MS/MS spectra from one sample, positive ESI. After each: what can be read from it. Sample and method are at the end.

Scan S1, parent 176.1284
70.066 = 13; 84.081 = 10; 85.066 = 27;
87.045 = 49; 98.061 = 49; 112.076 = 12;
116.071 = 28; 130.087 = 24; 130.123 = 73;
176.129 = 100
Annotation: Ion C8H18NO3+, likely [M+H]+ of C8H17NO3; structure open. Elutes at 0.7 min.
Peaks:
176.129 C8H18NO3+ (precursor)
130.123 C7H16NO+
130.087 C6H12NO2+
116.071 C5H10NO2+
112.076 C6H10NO+
98.061 C5H8NO+
87.045 C4H7O2+
85.066 C5H9O+
84.081 C5H10N+
70.066 C4H8N+

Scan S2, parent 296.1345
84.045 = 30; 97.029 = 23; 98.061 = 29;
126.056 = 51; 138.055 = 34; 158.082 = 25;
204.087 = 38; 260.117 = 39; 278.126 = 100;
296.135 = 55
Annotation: Ion C11H22NO8+, likely [M+H]+ of C11H21NO8; structure open. Elutes at 0.7 min.
Peaks:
296.135 C11H22NO8+ (precursor)
278.126 C11H20NO7+
204.087 C8H14NO5+
158.082 C7H12NO3+
138.055 C7H8NO2+
126.056 C6H8NO2+
98.061 C5H8NO+
97.029 C5H5O2+
84.045 C4H6NO+

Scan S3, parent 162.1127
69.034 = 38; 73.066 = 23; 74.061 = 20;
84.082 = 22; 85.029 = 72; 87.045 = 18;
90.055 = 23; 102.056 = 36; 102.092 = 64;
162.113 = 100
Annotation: The ion is C7H16NO3+. Elutes at 0.7 min.
Peaks:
162.113 C7H16NO3+ (precursor)
102.092 C5H12NO+
102.056 C4H8NO2+
90.055 C3H8NO2+
87.045 C4H7O2+
85.029 C4H5O2+
84.082 C5H10N+
74.061 C3H8NO+
73.066 C4H9O+
69.034 C4H5O+

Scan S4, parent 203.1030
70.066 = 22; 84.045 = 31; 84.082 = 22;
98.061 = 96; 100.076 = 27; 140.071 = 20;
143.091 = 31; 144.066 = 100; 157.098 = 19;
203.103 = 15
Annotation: The ion is C8H15N2O4+. Likely class: Carboxylic acids and derivatives. Elutes at 0.7 min.
Peaks:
203.103 C8H15N2O4+ (precursor)
157.098 C7H13N2O2+
144.066 C6H10NO3+
140.071 C7H10NO2+
100.076 C5H10NO+
98.061 C5H8NO+
84.082 C5H10N+
84.045 C4H6NO+
70.066 C4H8N+

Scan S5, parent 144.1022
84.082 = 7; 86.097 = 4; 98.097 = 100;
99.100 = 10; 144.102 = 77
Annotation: The ion is C7H14NO2+. Elutes at 0.7 min.
Peaks:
144.102 C7H14NO2+ (precursor)
98.097 C6H12N+
86.097 C5H12N+
84.082 C5H10N+

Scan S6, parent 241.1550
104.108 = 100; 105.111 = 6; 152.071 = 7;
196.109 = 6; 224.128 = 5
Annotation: The ion is C12H21N2O3+. Elutes at 0.7 min.
Peaks:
224.128 C12H18NO3+
152.071 C8H10NO2+
104.108 C5H14NO+

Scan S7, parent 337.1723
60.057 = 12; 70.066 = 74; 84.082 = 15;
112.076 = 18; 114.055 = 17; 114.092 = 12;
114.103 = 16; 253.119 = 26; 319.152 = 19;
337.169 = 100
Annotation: Unassigned. Elutes at 0.7 min.

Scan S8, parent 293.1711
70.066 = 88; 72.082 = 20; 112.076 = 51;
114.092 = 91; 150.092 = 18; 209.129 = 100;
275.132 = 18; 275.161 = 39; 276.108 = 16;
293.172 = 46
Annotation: Ion C12H25N2O6+, likely [M+H]+ of C12H24N2O6; structure open. Elutes at 0.7 min.
Chance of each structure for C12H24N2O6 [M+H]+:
CC(=O)NCCCCNCC(=O)C(O)C(O)C(O)CO (in silico): 0.16
not listed: 0.84
Peaks:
293.172 C12H25N2O6+ (precursor)
275.161 C12H23N2O5+
209.129 C11H17N2O2+
150.092 C9H12NO+
114.092 C6H12NO+
112.076 C6H10NO+
72.082 C4H10N+
70.066 C4H8N+

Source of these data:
Species: Cyrtopodium glutiniferum
Acquired on: Q Exactive Plus
Preparation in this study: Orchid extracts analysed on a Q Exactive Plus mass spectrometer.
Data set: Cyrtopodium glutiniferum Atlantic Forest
